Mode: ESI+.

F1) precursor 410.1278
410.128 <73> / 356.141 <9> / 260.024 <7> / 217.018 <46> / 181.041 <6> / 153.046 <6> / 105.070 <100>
The ion is C21H26Cl2NO3+. (p = 0.93). It comes off at 340 s.
Fragment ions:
  m/z 105.070 C8H9+
  m/z 153.046 C9H10Cl+
  m/z 181.041 C10H10ClO+
  m/z 217.018 C10H11Cl2O+
  m/z 260.024 C11H12Cl2NO2+
  m/z 356.141 C21H23ClNO2+ (H3ClO lost)
  m/z 410.128 precursor

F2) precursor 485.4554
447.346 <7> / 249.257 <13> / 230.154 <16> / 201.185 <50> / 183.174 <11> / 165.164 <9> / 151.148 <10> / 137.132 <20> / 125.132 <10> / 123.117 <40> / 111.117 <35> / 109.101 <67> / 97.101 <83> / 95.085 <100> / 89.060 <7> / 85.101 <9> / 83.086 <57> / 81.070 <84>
Likely formula C30H60O4 ([M+H]+, ion C30H61O4+). (p = 0.88). It comes off at 459 s.
Structure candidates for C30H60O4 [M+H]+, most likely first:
  2-[1,2,2-tris(2-hydroxyethyl)cyclodocosyl]ethanol, OCCC1(CCO)CCCCCCCCCCCCCCCCCCCCC1(CCO)CCO: 20%
  CC(O)CC(O)CCCCCCCCCCCCCCCCCCCCCCCCCC(=O)O (in silico): 4%
  none of these: 76%
Fragment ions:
  m/z 81.070 C6H9+
  m/z 83.086 C6H11+
  m/z 85.101 C6H13+
  m/z 95.085 C7H11+
  m/z 97.101 C7H13+
  m/z 109.101 C8H13+
  m/z 111.117 C8H15+
  m/z 123.117 C9H15+
  m/z 125.132 C9H17+
  m/z 137.132 C10H17+
  m/z 151.148 C11H19+
  m/z 165.164 C12H21+
  m/z 183.174 C12H23O+
  m/z 201.185 C12H25O2+
  m/z 249.257 C18H33+

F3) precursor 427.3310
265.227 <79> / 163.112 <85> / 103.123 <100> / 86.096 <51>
Likely formula C27H42N2O2 ([M+H]+, ion C27H43N2O2+). Class: Benzene and substituted derivatives. (p = 0.78). It comes off at 190 s.
Fragment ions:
  m/z 86.096 C5H12N+
  m/z 103.123 C5H15N2+
  m/z 163.112 C11H15O+
  m/z 265.227 C16H29N2O+

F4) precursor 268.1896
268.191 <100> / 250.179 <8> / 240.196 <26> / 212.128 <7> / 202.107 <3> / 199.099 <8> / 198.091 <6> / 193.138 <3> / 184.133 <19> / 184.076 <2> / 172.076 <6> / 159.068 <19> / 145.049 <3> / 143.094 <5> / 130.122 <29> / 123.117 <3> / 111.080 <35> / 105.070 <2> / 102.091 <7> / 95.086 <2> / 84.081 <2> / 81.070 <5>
Ion formula probably C15H26NO3+. (p = 0.75). It comes off at 229 s.
Fragment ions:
  m/z 81.070 C6H9+
  m/z 84.081 C5H10N+
  m/z 95.086 C7H11+
  m/z 102.091 C5H12NO+
  m/z 105.070 C8H9+
  m/z 111.080 C7H11O+
  m/z 123.117 C9H15+
  m/z 130.122 C7H16NO+
  m/z 184.133 C10H18NO2+ (C5H8O lost)
  m/z 212.128 C11H18NO3+ (C4H8 lost)
  m/z 240.196 C14H26NO2+ (CO lost)
  m/z 250.179 C15H24NO2+ (H2O lost)
  m/z 268.191 precursor

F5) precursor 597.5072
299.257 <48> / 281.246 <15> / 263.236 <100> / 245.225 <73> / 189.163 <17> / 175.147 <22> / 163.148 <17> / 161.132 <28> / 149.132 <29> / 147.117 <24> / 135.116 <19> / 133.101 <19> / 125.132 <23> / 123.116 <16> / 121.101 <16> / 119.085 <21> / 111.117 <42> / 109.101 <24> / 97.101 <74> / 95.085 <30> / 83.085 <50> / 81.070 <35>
The ion is C36H69O6+. Class: Fatty Acyls. (p = 0.92). It comes off at 425 s.
Fragment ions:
  m/z 81.070 C6H9+
  m/z 83.085 C6H11+
  m/z 95.085 C7H11+
  m/z 97.101 C7H13+
  m/z 109.101 C8H13+
  m/z 111.117 C8H15+
  m/z 119.085 C9H11+
  m/z 121.101 C9H13+
  m/z 123.116 C9H15+
  m/z 125.132 C9H17+
  m/z 133.101 C10H13+
  m/z 135.116 C10H15+
  m/z 147.117 C11H15+
  m/z 149.132 C11H17+
  m/z 161.132 C12H17+
  m/z 163.148 C12H19+
  m/z 175.147 C13H19+
  m/z 189.163 C14H21+
  m/z 245.225 C18H29+
  m/z 263.236 C18H31O+
  m/z 281.246 C18H33O2+
  m/z 299.257 C18H35O3+

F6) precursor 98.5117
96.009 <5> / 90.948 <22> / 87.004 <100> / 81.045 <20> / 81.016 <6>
Unknown. It comes off at 289 s.

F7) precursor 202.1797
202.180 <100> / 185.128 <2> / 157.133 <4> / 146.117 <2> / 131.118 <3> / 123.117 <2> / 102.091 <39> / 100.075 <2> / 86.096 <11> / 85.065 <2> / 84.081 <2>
Likely formula C11H23NO2 ([M+H]+, ion C11H24NO2+). (p = 0.84). It comes off at 30 s.
Structure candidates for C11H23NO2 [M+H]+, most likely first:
  4-Hydroxy-1-(2-hydroxyethyl)-2,2,6,6-tetramethylpiperidine, CC1(C)CC(O)CC(C)(C)N1CCO: 20%
  none of these: 80%
Fragment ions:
  m/z 84.081 C5H10N+
  m/z 85.065 C5H9O+
  m/z 86.096 C5H12N+
  m/z 100.075 C5H10NO+
  m/z 102.091 C5H12NO+
  m/z 123.117 C9H15+ (C2H9NO2 lost)
  m/z 146.117 C7H16NO2+ (C4H8 lost)
  m/z 202.180 precursor

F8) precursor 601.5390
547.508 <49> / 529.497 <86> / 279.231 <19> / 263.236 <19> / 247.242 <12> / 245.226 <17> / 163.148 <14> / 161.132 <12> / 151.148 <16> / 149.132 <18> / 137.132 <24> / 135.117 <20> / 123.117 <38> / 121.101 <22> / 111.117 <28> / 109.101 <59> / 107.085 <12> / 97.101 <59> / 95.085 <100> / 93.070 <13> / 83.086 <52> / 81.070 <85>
Likely formula C36H72O6 ([M+H]+, ion C36H73O6+). (p = 0.99). It comes off at 404 s.
Fragment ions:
  m/z 81.070 C6H9+
  m/z 83.086 C6H11+
  m/z 93.070 C7H9+
  m/z 95.085 C7H11+
  m/z 97.101 C7H13+
  m/z 107.085 C8H11+
  m/z 109.101 C8H13+
  m/z 111.117 C8H15+
  m/z 121.101 C9H13+
  m/z 123.117 C9H15+
  m/z 135.117 C10H15+
  m/z 137.132 C10H17+
  m/z 149.132 C11H17+
  m/z 151.148 C11H19+
  m/z 161.132 C12H17+
  m/z 163.148 C12H19+
  m/z 245.226 C18H29+
  m/z 247.242 C18H31+
  m/z 263.236 C18H31O+
  m/z 279.231 C18H31O2+
  m/z 529.497 C36H65O2+ (H8O4 lost)
  m/z 547.508 C36H67O3+ (3 H2O lost)

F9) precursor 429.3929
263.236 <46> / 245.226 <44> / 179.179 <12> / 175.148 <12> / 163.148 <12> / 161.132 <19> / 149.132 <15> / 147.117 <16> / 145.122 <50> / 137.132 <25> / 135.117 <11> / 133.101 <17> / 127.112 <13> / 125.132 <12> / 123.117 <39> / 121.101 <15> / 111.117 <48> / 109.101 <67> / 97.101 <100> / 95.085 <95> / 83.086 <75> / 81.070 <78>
Likely formula C26H52O4 ([M+H]+, ion C26H53O4+). Class: Fatty Acyls. (p = 0.98). It comes off at 415 s.
Fragment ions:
  m/z 81.070 C6H9+
  m/z 83.086 C6H11+
  m/z 95.085 C7H11+
  m/z 97.101 C7H13+
  m/z 109.101 C8H13+
  m/z 111.117 C8H15+
  m/z 121.101 C9H13+
  m/z 123.117 C9H15+
  m/z 125.132 C9H17+
  m/z 127.112 C8H15O+
  m/z 133.101 C10H13+
  m/z 135.117 C10H15+
  m/z 137.132 C10H17+
  m/z 145.122 C8H17O2+
  m/z 147.117 C11H15+
  m/z 149.132 C11H17+
  m/z 161.132 C12H17+
  m/z 163.148 C12H19+
  m/z 175.148 C13H19+
  m/z 179.179 C13H23+

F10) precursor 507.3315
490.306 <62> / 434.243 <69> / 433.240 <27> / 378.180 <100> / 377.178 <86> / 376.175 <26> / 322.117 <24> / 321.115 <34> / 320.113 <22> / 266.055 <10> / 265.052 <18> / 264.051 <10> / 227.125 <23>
Unknown. It comes off at 368 s.

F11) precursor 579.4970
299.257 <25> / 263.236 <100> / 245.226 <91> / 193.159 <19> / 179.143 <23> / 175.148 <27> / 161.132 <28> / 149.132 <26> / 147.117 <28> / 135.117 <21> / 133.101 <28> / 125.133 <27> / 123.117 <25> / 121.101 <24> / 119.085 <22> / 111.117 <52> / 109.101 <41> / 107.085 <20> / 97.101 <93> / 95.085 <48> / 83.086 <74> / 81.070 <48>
Ion formula probably C36H67O5+. (p = 0.52). It comes off at 461 s.
Fragment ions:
  m/z 81.070 C6H9+
  m/z 83.086 C6H11+
  m/z 95.085 C7H11+
  m/z 97.101 C7H13+
  m/z 107.085 C8H11+
  m/z 109.101 C8H13+
  m/z 111.117 C8H15+
  m/z 119.085 C9H11+
  m/z 121.101 C9H13+
  m/z 123.117 C9H15+
  m/z 125.133 C9H17+
  m/z 133.101 C10H13+
  m/z 135.117 C10H15+
  m/z 147.117 C11H15+
  m/z 149.132 C11H17+
  m/z 161.132 C12H17+
  m/z 175.148 C13H19+
  m/z 179.143 C12H19O+
  m/z 193.159 C13H21O+
  m/z 245.226 C18H29+
  m/z 263.236 C18H31O+
  m/z 299.257 C18H35O3+

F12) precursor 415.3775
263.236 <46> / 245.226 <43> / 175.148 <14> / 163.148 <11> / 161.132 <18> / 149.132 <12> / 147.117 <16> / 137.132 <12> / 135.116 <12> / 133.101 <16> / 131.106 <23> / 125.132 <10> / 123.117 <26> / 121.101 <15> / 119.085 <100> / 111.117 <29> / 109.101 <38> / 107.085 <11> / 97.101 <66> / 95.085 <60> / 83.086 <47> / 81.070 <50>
Likely formula C25H50O4 ([M+H]+, ion C25H51O4+). (p = 0.91). It comes off at 401 s.
Fragment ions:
  m/z 81.070 C6H9+
  m/z 83.086 C6H11+
  m/z 95.085 C7H11+
  m/z 97.101 C7H13+
  m/z 107.085 C8H11+
  m/z 109.101 C8H13+
  m/z 111.117 C8H15+
  m/z 119.085 C9H11+
  m/z 121.101 C9H13+
  m/z 123.117 C9H15+
  m/z 125.132 C9H17+
  m/z 131.106 C7H15O2+
  m/z 133.101 C10H13+
  m/z 135.116 C10H15+
  m/z 137.132 C10H17+
  m/z 147.117 C11H15+
  m/z 149.132 C11H17+
  m/z 161.132 C12H17+
  m/z 163.148 C12H19+
  m/z 175.148 C13H19+

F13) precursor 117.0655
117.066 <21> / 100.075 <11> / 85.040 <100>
Likely formula C4H8N2O2 ([M+H]+, ion C4H9N2O2+). (p = 0.98). It comes off at 22 s.
Structure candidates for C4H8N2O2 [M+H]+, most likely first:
  4-methoxyimidazolidin-2-one, COC1CNC(=O)N1: 7%
  methyl 3-amino-3-iminopropanoate, COC(=O)CC(=N)N: 5%
  none of these: 88%
Fragment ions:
  m/z 85.040 C3H5N2O+ (CH4O lost)
  m/z 117.066 precursor

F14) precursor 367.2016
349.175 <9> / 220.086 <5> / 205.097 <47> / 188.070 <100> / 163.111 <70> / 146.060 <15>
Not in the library, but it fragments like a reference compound (O=C(O)C(Cc1c[nH]c2ccccc12)NCc1ccccc1O) offset by +56.0626 = +C4H8. (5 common, 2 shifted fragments) So [M+H]+ of C22H26N2O3. It comes off at 197 s.
Fragment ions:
  m/z 146.060 C9H8NO+
  m/z 163.111 C11H15O+
  m/z 188.070 C11H10NO2+
  m/z 205.097 C11H13N2O2+

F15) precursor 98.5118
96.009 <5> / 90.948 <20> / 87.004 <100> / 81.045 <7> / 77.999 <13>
No confident match or formula. It comes off at 241 s.

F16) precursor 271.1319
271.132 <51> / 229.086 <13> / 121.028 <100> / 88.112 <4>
The ion is C17H19O3+. Class: Benzene and substituted derivatives. (p = 0.99). It comes off at 230 s.
Fragment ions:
  m/z 121.028 C7H5O2+
  m/z 229.086 C14H13O3+ (C3H6 lost)
  m/z 271.132 precursor

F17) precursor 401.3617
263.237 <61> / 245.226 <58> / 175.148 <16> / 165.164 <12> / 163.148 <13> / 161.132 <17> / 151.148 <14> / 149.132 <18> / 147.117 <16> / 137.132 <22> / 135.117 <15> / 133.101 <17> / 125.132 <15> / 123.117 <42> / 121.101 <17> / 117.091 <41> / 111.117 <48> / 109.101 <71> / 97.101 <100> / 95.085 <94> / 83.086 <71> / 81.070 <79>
Likely formula C24H48O4 ([M+H]+, ion C24H49O4+). Class: Fatty Acyls. (p = 0.78). It comes off at 387 s.
Fragment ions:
  m/z 81.070 C6H9+
  m/z 83.086 C6H11+
  m/z 95.085 C7H11+
  m/z 97.101 C7H13+
  m/z 109.101 C8H13+
  m/z 111.117 C8H15+
  m/z 117.091 C6H13O2+
  m/z 121.101 C9H13+
  m/z 123.117 C9H15+
  m/z 125.132 C9H17+
  m/z 133.101 C10H13+
  m/z 135.117 C10H15+
  m/z 137.132 C10H17+
  m/z 147.117 C11H15+
  m/z 149.132 C11H17+
  m/z 151.148 C11H19+
  m/z 161.132 C12H17+
  m/z 163.148 C12H19+
  m/z 165.164 C12H21+
  m/z 175.148 C13H19+

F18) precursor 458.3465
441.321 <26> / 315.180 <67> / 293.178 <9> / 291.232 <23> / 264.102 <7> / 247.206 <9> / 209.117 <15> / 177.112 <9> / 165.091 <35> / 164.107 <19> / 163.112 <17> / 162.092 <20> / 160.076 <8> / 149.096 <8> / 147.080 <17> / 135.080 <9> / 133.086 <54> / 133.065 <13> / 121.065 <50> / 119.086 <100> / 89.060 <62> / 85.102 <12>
The ion is C25H48NO6+. Class: Benzene and substituted derivatives. (p = 1.00). It comes off at 340 s.
Fragment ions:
  m/z 85.102 C6H13+
  m/z 119.086 C9H11+
  m/z 121.065 C8H9O+
  m/z 133.065 C9H9O+
  m/z 135.080 C9H11O+
  m/z 147.080 C10H11O+
  m/z 149.096 C10H13O+
  m/z 160.076 C10H10NO+
  m/z 162.092 C10H12NO+
  m/z 163.112 C11H15O+
  m/z 164.107 C10H14NO+
  m/z 165.091 C10H13O2+
  m/z 209.117 C12H17O3+
  m/z 247.206 C17H27O+
  m/z 315.180 C16H27O6+
  m/z 441.321 C25H45O6+ (NH3 lost)

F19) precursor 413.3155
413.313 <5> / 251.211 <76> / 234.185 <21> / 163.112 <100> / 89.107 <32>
Likely formula C26H40N2O2 ([M+H]+, ion C26H41N2O2+). Class: Benzene and substituted derivatives. (p = 1.00). It comes off at 184 s.
Fragment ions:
  m/z 89.107 C4H13N2+
  m/z 163.112 C11H15O+
  m/z 234.185 C15H24NO+
  m/z 251.211 C15H27N2O+
  m/z 413.313 precursor

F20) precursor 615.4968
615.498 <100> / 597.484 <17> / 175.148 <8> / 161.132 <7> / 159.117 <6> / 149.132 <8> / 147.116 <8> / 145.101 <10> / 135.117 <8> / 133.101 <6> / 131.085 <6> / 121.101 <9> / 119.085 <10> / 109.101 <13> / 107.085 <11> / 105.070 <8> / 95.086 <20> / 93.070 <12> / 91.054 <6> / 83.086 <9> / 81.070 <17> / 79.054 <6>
Likely formula C39H66O5 ([M+H]+, ion C39H67O5+). Class: Glycerolipids. (p = 0.91). It comes off at 462 s.
Fragment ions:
  m/z 79.054 C6H7+
  m/z 81.070 C6H9+
  m/z 83.086 C6H11+
  m/z 91.054 C7H7+
  m/z 93.070 C7H9+
  m/z 95.086 C7H11+
  m/z 105.070 C8H9+
  m/z 107.085 C8H11+
  m/z 109.101 C8H13+
  m/z 119.085 C9H11+
  m/z 121.101 C9H13+
  m/z 131.085 C10H11+
  m/z 133.101 C10H13+
  m/z 135.117 C10H15+
  m/z 145.101 C11H13+
  m/z 147.116 C11H15+
  m/z 149.132 C11H17+
  m/z 159.117 C12H15+
  m/z 161.132 C12H17+
  m/z 175.148 C13H19+
  m/z 615.498 precursor

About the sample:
Sample origin: Homo sapiens
Instrument: Q Exactive
Material: tooth powder
Method: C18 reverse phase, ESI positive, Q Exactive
Clinical group: no disease reported
Extract: methanol-water (1:1)
Title: phase2 1000 teeth
Accession: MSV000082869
